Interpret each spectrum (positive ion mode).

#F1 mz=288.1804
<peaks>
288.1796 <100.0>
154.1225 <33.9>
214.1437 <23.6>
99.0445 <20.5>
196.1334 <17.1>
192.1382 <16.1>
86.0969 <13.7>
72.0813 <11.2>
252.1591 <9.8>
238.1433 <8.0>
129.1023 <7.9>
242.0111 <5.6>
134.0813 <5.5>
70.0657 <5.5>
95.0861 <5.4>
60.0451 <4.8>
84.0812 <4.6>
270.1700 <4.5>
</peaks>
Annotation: Ion C14H26NO5+, likely [M+H]+ of C14H25NO5; structure open. Observed at 2.2 min.
Peak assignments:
- 60.0451 C2H6NO+
- 70.0657 C4H8N+
- 72.0813 C4H10N+
- 84.0812 C5H10N+
- 86.0969 C5H12N+
- 95.0861 C7H11+
- 99.0445 C5H7O2+
- 134.0813 C5H12NO3+
- 154.1225 C9H16NO+
- 192.1382 C12H18NO+ (loss of C2H8O4)
- 196.1334 C11H18NO2+ (loss of C3H8O3)
- 214.1437 C11H20NO3+ (loss of C3H6O2)
- 238.1433 C13H20NO3+ (loss of CH6O2)
- 252.1591 C14H22NO3+ (loss of 2 H2O)
- 270.1700 C14H24NO4+ (loss of H2O)
- 288.1796 precursor
Possible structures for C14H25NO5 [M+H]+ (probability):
- COCC(O)CC(=O)NCC1(CC(=O)O)CCCCC1 (in silico) (0.20)
- none of these (0.80)

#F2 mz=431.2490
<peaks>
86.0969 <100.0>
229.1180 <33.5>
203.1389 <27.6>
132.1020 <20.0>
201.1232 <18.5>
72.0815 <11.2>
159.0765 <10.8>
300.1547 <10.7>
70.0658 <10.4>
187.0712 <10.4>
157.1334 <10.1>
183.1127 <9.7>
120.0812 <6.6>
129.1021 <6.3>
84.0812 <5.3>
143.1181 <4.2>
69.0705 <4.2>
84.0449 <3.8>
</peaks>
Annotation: Ion C19H35N4O7+, likely [M+H]+ of C19H34N4O7; structure open. Observed at 2.3 min.
Peak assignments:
- 69.0705 C5H9+
- 70.0658 C4H8N+
- 72.0815 C4H10N+
- 84.0812 C5H10N+
- 86.0969 C5H12N+
- 120.0812 C8H10N+
- 129.1021 C6H13N2O+
- 132.1020 C6H14NO2+
- 143.1181 C7H15N2O+
- 157.1334 C8H17N2O+
- 159.0765 C6H11N2O3+
- 183.1127 C9H15N2O2+
- 187.0712 C7H11N2O4+
- 201.1232 C9H17N2O3+
- 203.1389 C9H19N2O3+
- 229.1180 C10H17N2O4+
- 300.1547 C13H22N3O5+

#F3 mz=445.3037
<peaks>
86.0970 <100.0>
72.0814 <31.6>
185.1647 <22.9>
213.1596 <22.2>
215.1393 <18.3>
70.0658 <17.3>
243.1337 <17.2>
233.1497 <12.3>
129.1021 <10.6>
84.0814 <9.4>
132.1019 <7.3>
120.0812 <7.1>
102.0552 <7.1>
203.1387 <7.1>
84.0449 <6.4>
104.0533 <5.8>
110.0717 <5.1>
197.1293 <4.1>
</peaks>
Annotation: Ion C21H41N4O6+, likely [M+H]+ of C21H40N4O6; structure open. Observed at 2.4 min.
Peak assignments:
- 70.0658 C4H8N+
- 72.0814 C4H10N+
- 84.0449 C4H6NO+
- 84.0814 C5H10N+
- 86.0970 C5H12N+
- 102.0552 C4H8NO2+
- 110.0717 C5H8N3+
- 120.0812 C8H10N+
- 129.1021 C6H13N2O+
- 132.1019 C6H14NO2+
- 185.1647 C10H21N2O+
- 197.1293 C10H17N2O2+
- 203.1387 C9H19N2O3+
- 213.1596 C11H21N2O2+
- 215.1393 C10H19N2O3+
- 233.1497 C10H21N2O4+
- 243.1337 C11H19N2O4+

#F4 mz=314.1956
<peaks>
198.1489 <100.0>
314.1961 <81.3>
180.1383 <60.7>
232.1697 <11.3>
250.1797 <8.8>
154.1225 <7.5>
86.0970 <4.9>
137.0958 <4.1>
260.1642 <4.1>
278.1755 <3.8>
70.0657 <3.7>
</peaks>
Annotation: Tentative composition C16H28NO5+. Observed at 2.4 min.
Peak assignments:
- 86.0970 C5H12N+
- 137.0958 C9H13O+
- 154.1225 C9H16NO+
- 180.1383 C11H18NO+
- 198.1489 C11H20NO2+
- 232.1697 C15H22NO+ (loss of CH6O4)
- 250.1797 C15H24NO2+ (loss of CH2O2 + H2O)
- 260.1642 C16H22NO2+ (loss of 3 H2O)
- 314.1961 precursor

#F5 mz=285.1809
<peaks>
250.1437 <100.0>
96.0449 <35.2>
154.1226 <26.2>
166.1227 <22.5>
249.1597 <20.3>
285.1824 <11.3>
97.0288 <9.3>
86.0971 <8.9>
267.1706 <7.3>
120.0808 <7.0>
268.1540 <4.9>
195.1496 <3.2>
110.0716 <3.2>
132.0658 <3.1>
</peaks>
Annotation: Ion C14H25N2O4+, likely [M+H]+ of C14H24N2O4; structure open. Observed at 2.5 min.
Peak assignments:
- 86.0971 C5H12N+
- 96.0449 C5H6NO+
- 97.0288 C5H5O2+
- 120.0808 C8H10N+
- 154.1226 C9H16NO+
- 166.1227 C10H16NO+
- 249.1597 C14H21N2O2+ (loss of 2 H2O)
- 250.1437 C14H20NO3+ (loss of H2O + NH3)
- 267.1706 C14H23N2O3+ (loss of H2O)
- 268.1540 C14H22NO4+ (loss of NH3)
- 285.1824 precursor

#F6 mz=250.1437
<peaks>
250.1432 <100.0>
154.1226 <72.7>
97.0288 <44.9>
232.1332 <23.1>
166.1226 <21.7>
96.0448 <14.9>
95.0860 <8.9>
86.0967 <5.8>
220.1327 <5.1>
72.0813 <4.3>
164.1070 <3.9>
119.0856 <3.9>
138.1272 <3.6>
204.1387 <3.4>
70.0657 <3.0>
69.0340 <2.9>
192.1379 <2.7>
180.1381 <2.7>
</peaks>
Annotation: The ion is C14H20NO3+. Co-elutes with F5, which gives this ion as a fragment: possibly formed in the source. Observed at 2.4 min.
Peak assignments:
- 69.0340 C4H5O+
- 70.0657 C4H8N+
- 72.0813 C4H10N+
- 86.0967 C5H12N+
- 95.0860 C7H11+
- 96.0448 C5H6NO+
- 97.0288 C5H5O2+
- 119.0856 C9H11+
- 138.1272 C9H16N+
- 154.1226 C9H16NO+ (loss of C5H4O2)
- 164.1070 C10H14NO+ (loss of C4H6O2)
- 166.1226 C10H16NO+ (loss of C4H4O2)
- 204.1387 C13H18NO+ (loss of CH2O2)
- 220.1327 C13H18NO2+ (loss of CH2O)
- 232.1332 C14H18NO2+ (loss of H2O)
- 250.1432 precursor

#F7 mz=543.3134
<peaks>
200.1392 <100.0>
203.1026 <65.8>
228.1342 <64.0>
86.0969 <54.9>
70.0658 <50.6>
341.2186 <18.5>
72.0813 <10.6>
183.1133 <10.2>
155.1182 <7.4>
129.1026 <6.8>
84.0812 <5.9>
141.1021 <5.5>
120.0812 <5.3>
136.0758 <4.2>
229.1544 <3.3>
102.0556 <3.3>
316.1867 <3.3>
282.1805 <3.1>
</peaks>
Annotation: Ion C24H43N6O8+, likely [M+H]+ of C24H42N6O8; structure open. Class: Polypeptides. Observed at 2.5 min.
Peak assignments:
- 70.0658 C4H8N+
- 72.0813 C4H10N+
- 84.0812 C5H10N+
- 86.0969 C5H12N+
- 120.0812 C8H10N+
- 129.1026 C6H13N2O+
- 136.0758 C8H10NO+
- 141.1021 C7H13N2O+
- 155.1182 C8H15N2O+
- 183.1133 C9H15N2O2+
- 200.1392 C9H18N3O2+
- 203.1026 C8H15N2O4+
- 228.1342 C10H18N3O3+

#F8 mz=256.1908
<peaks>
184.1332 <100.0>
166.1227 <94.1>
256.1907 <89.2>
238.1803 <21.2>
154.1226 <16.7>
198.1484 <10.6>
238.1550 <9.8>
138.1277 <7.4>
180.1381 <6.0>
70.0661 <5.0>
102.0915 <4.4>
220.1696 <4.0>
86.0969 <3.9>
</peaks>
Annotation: Ion C14H26NO3+, likely [M+H]+ of C14H25NO3; structure open. Observed at 2.4 min.
Peak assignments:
- 70.0661 C4H8N+
- 102.0915 C5H12NO+
- 138.1277 C9H16N+
- 154.1226 C9H16NO+
- 166.1227 C10H16NO+ (loss of C4H10O2)
- 180.1381 C11H18NO+ (loss of C3H8O2)
- 184.1332 C10H18NO2+ (loss of C4H8O)
- 198.1484 C11H20NO2+ (loss of C3H6O)
- 220.1696 C14H22NO+ (loss of 2 H2O)
- 238.1803 C14H24NO2+ (loss of H2O)
- 256.1907 precursor
Possible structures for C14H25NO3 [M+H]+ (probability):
- CC(C)C1OCC2(CO)COC3(CCCCC3)N12 (0.09)
- CCC(=O)CC1C=CC(O)C(CC(O)CC)N1C (in silico) (0.03)
- none of these (0.88)

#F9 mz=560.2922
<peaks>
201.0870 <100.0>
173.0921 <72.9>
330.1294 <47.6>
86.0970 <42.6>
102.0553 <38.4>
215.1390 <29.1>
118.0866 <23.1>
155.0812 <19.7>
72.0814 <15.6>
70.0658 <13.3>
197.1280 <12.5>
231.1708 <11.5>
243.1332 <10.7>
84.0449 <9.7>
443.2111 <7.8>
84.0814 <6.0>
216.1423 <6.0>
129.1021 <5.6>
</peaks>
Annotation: Ion C24H42N5O10+, likely [M+H]+ of C24H41N5O10; structure open. Observed at 2.4 min.
Peak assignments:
- 70.0658 C4H8N+
- 72.0814 C4H10N+
- 84.0449 C4H6NO+
- 84.0814 C5H10N+
- 86.0970 C5H12N+
- 102.0553 C4H8NO2+
- 118.0866 C5H12NO2+
- 129.1021 C6H13N2O+
- 155.0812 C7H11N2O2+
- 173.0921 C7H13N2O3+
- 197.1280 C10H17N2O2+
- 201.0870 C8H13N2O4+
- 215.1390 C10H19N2O3+
- 231.1708 C11H23N2O3+
- 243.1332 C9H17N5O3+•
- 330.1294 C13H20N3O7+

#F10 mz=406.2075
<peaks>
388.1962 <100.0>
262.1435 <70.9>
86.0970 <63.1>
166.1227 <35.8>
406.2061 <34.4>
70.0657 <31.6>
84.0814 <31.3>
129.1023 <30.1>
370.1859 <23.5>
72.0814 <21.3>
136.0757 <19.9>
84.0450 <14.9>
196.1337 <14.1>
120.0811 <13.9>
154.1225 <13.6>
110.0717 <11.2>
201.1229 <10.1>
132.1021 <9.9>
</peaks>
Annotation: Precursor ion composition C18H32NO9+; no structure assigned. Observed at 2.3 min.
Peak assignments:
- 70.0657 C4H8N+
- 72.0814 C4H10N+
- 84.0450 C4H6NO+
- 84.0814 C5H10N+
- 86.0970 C5H12N+
- 120.0811 C8H10N+
- 132.1021 C6H14NO2+
- 136.0757 C8H10NO+
- 154.1225 C9H16NO+
- 166.1227 C10H16NO+
- 196.1337 C11H18NO2+
- 262.1435 C15H20NO3+
- 370.1859 C18H28NO7+ (loss of 2 H2O)
- 388.1962 C18H30NO8+ (loss of H2O)
- 406.2061 precursor

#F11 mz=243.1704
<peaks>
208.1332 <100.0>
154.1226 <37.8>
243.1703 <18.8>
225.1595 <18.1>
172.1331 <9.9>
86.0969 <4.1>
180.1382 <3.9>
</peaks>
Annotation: Ion C12H23N2O3+, likely [M+H]+ of C12H22N2O3; structure open. Class: Carboxylic acids and derivatives. Observed at 2.2 min.
Peak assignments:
- 86.0969 C5H12N+
- 154.1226 C9H16NO+ (loss of C3H7NO2)
- 172.1331 C9H18NO2+ (loss of C3H5NO)
- 208.1332 C12H18NO2+ (loss of H2O + NH3)
- 225.1595 C12H21N2O2+ (loss of H2O)
- 243.1703 precursor
Possible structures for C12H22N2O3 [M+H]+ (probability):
- CC(N)C(=O)NCC1(CC(=O)O)CCCCC1 (0.19)
- 2-[1-[(3-aminopropanoylamino)methyl]cyclohexyl]acetic acid, NCCC(=O)NCC1(CC(=O)O)CCCCC1 (0.15)
- none of these (0.66)

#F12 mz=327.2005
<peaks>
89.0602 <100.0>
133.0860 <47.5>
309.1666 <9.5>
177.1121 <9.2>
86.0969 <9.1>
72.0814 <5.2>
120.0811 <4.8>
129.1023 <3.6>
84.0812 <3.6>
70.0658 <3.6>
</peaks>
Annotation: C14H30O8, seen as [M+H]+; assigned to heptaethylene glycol, OCCOCCOCCOCCOCCOCCOCCO. Class: Organooxygen compounds. Observed at 2.5 min.
Peak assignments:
- 89.0602 C4H9O2+ (*CCOCCO)
- 133.0860 C6H13O3+ (*CCOCCOCCO)
- 177.1121 C8H17O4+ (*CCOCCOCCOCCO)
Possible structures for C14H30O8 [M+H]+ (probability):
- heptaethylene glycol, OCCOCCOCCOCCOCCOCCOCCO (0.95)
- none of these (0.05)

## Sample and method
Sample origin: Homo sapiens
MS platform: Q Exactive
Study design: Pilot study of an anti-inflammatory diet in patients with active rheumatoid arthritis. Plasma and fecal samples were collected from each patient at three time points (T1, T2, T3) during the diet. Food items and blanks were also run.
Sample metadata: method: C18 reverse phase, ESI positive, Q Exactive; treatment: anti-inflammatory diet; extract: methanol-water (1:1); clinical group: rheumatoid arthritis; material: feces; time: visit T3
Study: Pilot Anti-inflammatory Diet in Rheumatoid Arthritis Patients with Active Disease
